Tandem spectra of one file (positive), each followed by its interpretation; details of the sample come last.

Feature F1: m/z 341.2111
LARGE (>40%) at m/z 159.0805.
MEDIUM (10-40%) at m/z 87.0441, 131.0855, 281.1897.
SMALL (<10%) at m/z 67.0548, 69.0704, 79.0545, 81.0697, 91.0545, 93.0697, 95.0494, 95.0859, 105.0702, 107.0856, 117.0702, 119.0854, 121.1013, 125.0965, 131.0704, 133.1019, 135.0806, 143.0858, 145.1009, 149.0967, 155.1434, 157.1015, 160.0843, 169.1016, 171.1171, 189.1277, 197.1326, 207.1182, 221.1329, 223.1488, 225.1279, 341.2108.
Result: The ion is C22H29O3+. Observed at 4.2 min.
Peaks: 67.0548: C5H7+; 81.0697: C6H9+; 87.0441: C4H7O2+; 91.0545: C7H7+; 93.0697: C7H9+; 95.0494: C6H7O+; 95.0859: C7H11+; 105.0702: C8H9+; 107.0856: C8H11+; 117.0702: C9H9+; 119.0854: C9H11+; 121.1013: C9H13+; 125.0965: C8H13O+; 131.0704: C6H11O3+; 131.0855: C10H11+; 155.1434: C10H19O+; 157.1015: C12H13+; 159.0805: C11H11O+; 169.1016: C13H13+; 171.1171: C13H15+; 197.1326: C15H17+; 221.1329: C17H17+; 223.1488: C17H19+; 225.1279: C16H17O+; 281.1897: C20H25O+; 341.2108: precursor

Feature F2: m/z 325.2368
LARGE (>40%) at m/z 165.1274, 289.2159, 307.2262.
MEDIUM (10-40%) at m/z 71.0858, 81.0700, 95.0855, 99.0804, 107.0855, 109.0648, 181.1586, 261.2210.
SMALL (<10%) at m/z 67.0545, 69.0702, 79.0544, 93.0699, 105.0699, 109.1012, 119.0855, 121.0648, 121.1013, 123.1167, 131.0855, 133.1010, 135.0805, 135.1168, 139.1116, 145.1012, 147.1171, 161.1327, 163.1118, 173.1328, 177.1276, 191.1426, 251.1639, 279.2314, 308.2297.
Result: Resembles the [M+H]+ spectrum of FA 18:2;O (m/z 297.2424); the precursor differs by +CO. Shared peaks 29, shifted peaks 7. Formula C19H32O4, [M+H]+. The link is tentative. Observed at 4.2 min.
Peaks: 67.0545: C5H7+; 69.0702: C5H9+; 71.0858: C5H11+; 79.0544: C6H7+; 81.0700: C6H9+; 93.0699: C7H9+; 95.0855: C7H11+; 99.0804: C6H11O+; 105.0699: C8H9+; 107.0855: C8H11+; 109.0648: C7H9O+; 109.1012: C8H13+; 119.0855: C9H11+; 121.0648: C8H9O+; 121.1013: C9H13+; 123.1167: C9H15+; 131.0855: C10H11+; 133.1010: C10H13+; 135.0805: C9H11O+; 135.1168: C10H15+; 145.1012: C11H13+; 147.1171: C11H15+; 161.1327: C12H17+; 163.1118: C11H15O+; 165.1274: C11H17O+; 173.1328: C13H17+; 177.1276: C12H17O+; 181.1586: C12H21O+; 191.1426: C13H19O+; 261.2210: C18H29O+; 279.2314: C18H31O2+; 289.2159: C19H29O2+; 307.2262: C19H31O3+

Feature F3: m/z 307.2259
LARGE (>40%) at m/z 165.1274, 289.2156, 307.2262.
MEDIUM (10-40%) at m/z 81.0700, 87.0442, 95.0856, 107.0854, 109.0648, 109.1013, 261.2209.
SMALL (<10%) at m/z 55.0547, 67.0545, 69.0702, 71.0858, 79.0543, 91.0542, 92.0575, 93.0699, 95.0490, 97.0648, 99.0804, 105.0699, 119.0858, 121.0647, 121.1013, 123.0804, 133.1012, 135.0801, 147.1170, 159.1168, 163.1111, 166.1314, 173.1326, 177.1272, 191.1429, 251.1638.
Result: The ion is C19H31O3+. Observed at 4.2 min.
Peaks: 55.0547: C4H7+; 67.0545: C5H7+; 69.0702: C5H9+; 71.0858: C5H11+; 79.0543: C6H7+; 81.0700: C6H9+; 87.0442: C4H7O2+; 91.0542: C7H7+; 93.0699: C7H9+; 95.0490: C6H7O+; 95.0856: C7H11+; 97.0648: C6H9O+; 99.0804: C6H11O+; 105.0699: C8H9+; 107.0854: C8H11+; 109.0648: C7H9O+; 109.1013: C8H13+; 119.0858: C9H11+; 121.0647: C8H9O+; 121.1013: C9H13+; 123.0804: C8H11O+; 133.1012: C10H13+; 135.0801: C9H11O+; 147.1170: C11H15+; 159.1168: C12H15+; 163.1111: C11H15O+; 165.1274: C11H17O+; 173.1326: C13H17+; 177.1272: C12H17O+; 191.1429: C13H19O+; 251.1638: C15H23O3+; 261.2209: C18H29O+; 289.2156: C19H29O2+; 307.2262: precursor

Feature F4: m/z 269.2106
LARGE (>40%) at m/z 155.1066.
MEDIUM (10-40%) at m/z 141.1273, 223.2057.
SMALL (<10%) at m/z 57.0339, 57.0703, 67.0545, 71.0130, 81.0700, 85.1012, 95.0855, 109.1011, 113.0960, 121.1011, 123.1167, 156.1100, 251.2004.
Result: The ion is C16H29O3+. Observed at 4.2 min.
Peaks: 57.0339: C3H5O+; 67.0545: C5H7+; 81.0700: C6H9+; 85.1012: C6H13+; 95.0855: C7H11+; 113.0960: C7H13O+; 123.1167: C9H15+; 141.1273: C9H17O+; 155.1066: C9H15O2+; 223.2057: C15H27O+; 251.2004: C16H27O2+

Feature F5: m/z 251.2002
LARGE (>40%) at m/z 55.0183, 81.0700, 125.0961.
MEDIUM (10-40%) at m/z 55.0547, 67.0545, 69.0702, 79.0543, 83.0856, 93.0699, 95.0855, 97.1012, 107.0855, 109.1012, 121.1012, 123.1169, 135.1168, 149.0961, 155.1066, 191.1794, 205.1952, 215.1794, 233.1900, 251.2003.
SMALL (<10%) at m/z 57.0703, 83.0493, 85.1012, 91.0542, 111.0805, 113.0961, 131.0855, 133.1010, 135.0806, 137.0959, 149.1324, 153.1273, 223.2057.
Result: The ion is C16H27O2+. Observed at 4.3 min.
Peaks: 55.0183: C3H3O+; 55.0547: C4H7+; 57.0703: C4H9+; 67.0545: C5H7+; 69.0702: C5H9+; 79.0543: C6H7+; 81.0700: C6H9+; 83.0493: C5H7O+; 83.0856: C6H11+; 85.1012: C6H13+; 91.0542: C7H7+; 93.0699: C7H9+; 95.0855: C7H11+; 97.1012: C7H13+; 107.0855: C8H11+; 109.1012: C8H13+; 111.0805: C7H11O+; 113.0961: C7H13O+; 121.1012: C9H13+; 123.1169: C9H15+; 125.0961: C8H13O+; 131.0855: C10H11+; 133.1010: C10H13+; 135.0806: C9H11O+; 135.1168: C10H15+; 137.0959: C9H13O+; 149.0961: C10H13O+; 149.1324: C11H17+; 153.1273: C10H17O+; 155.1066: C9H15O2+; 191.1794: C14H23+; 205.1952: C15H25+; 215.1794: C16H23+; 223.2057: C15H27O+; 233.1900: C16H25O+; 251.2003: precursor

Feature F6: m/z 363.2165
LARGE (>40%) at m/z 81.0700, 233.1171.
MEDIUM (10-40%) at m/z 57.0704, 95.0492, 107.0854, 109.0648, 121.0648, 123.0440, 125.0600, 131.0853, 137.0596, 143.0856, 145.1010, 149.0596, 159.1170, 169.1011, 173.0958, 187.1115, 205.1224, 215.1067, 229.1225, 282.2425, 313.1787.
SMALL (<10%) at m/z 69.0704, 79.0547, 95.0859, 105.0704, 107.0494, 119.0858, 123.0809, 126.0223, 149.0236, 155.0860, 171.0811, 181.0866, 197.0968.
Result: The ion is C21H31O5+. Observed at 4.2 min.
Peaks: 57.0704: C4H9+; 69.0704: C5H9+; 79.0547: C6H7+; 81.0700: C6H9+; 95.0492: C6H7O+; 95.0859: C7H11+; 105.0704: C8H9+; 107.0494: C7H7O+; 107.0854: C8H11+; 109.0648: C7H9O+; 119.0858: C9H11+; 121.0648: C8H9O+; 123.0440: C7H7O2+; 123.0809: C8H11O+; 125.0600: C7H9O2+; 131.0853: C10H11+; 137.0596: C8H9O2+; 143.0856: C11H11+; 145.1010: C11H13+; 149.0236: C8H5O3+; 149.0596: C9H9O2+; 155.0860: C12H11+; 159.1170: C12H15+; 169.1011: C13H13+; 171.0811: C12H11O+; 173.0958: C12H13O+; 181.0866: C10H13O3+; 187.1115: C13H15O+; 197.0968: C14H13O+; 205.1224: C13H17O2+; 215.1067: C14H15O2+; 229.1225: C15H17O2+; 233.1171: C14H17O3+; 313.1787: C20H25O3+

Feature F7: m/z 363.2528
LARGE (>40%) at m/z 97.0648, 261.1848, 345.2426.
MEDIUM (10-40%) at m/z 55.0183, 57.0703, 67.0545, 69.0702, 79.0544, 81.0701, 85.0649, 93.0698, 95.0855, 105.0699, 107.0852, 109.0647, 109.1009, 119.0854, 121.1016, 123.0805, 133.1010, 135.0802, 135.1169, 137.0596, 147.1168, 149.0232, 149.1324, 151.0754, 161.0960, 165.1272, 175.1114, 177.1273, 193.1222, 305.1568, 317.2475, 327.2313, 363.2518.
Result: The ion is C22H35O4+. Observed at 4.3 min.
Peaks: 55.0183: C3H3O+; 57.0703: C4H9+; 67.0545: C5H7+; 69.0702: C5H9+; 79.0544: C6H7+; 81.0701: C6H9+; 85.0649: C5H9O+; 93.0698: C7H9+; 95.0855: C7H11+; 97.0648: C6H9O+; 105.0699: C8H9+; 107.0852: C8H11+; 109.0647: C7H9O+; 109.1009: C8H13+; 119.0854: C9H11+; 121.1016: C9H13+; 123.0805: C8H11O+; 133.1010: C10H13+; 135.0802: C9H11O+; 135.1169: C10H15+; 137.0596: C8H9O2+; 147.1168: C11H15+; 149.0232: C8H5O3+; 149.1324: C11H17+; 151.0754: C9H11O2+; 161.0960: C11H13O+; 165.1272: C11H17O+; 175.1114: C12H15O+; 177.1273: C12H17O+; 193.1222: C12H17O2+; 261.1848: C17H25O2+; 317.2475: C21H33O2+; 327.2313: C22H31O2+; 345.2426: C22H33O3+; 363.2518: precursor

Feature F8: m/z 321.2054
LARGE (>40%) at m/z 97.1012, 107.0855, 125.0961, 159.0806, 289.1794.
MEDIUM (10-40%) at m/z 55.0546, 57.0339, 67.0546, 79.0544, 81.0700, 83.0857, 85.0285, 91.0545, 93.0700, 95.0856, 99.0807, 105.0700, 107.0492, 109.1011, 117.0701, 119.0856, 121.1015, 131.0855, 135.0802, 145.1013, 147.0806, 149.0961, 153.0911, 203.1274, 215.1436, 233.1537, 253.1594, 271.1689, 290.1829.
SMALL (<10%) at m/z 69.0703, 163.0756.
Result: Ion C19H29O4+, likely [M+H]+ of C19H28O4; structure open. Observed at 4.2 min.
Peaks: 55.0546: C4H7+; 57.0339: C3H5O+; 67.0546: C5H7+; 69.0703: C5H9+; 79.0544: C6H7+; 81.0700: C6H9+; 83.0857: C6H11+; 85.0285: C4H5O2+; 91.0545: C7H7+; 93.0700: C7H9+; 95.0856: C7H11+; 97.1012: C7H13+; 99.0807: C6H11O+; 105.0700: C8H9+; 107.0492: C7H7O+; 107.0855: C8H11+; 109.1011: C8H13+; 117.0701: C9H9+; 119.0856: C9H11+; 121.1015: C9H13+; 125.0961: C8H13O+; 131.0855: C10H11+; 135.0802: C9H11O+; 145.1013: C11H13+; 147.0806: C10H11O+; 149.0961: C10H13O+; 153.0911: C9H13O2+; 159.0806: C11H11O+; 163.0756: C10H11O2+; 203.1274: C10H19O4+; 215.1436: C15H19O+; 233.1537: C15H21O2+; 253.1594: C18H21O+; 271.1689: C18H23O2+; 289.1794: C18H25O3+

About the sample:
Source given for the study: environmental samples
Mass spectrometer: Q Exactive
Preparation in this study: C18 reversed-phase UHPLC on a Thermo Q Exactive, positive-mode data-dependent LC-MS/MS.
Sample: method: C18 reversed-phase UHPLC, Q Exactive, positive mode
Data set: EMP 500 Metabolomics
Accession: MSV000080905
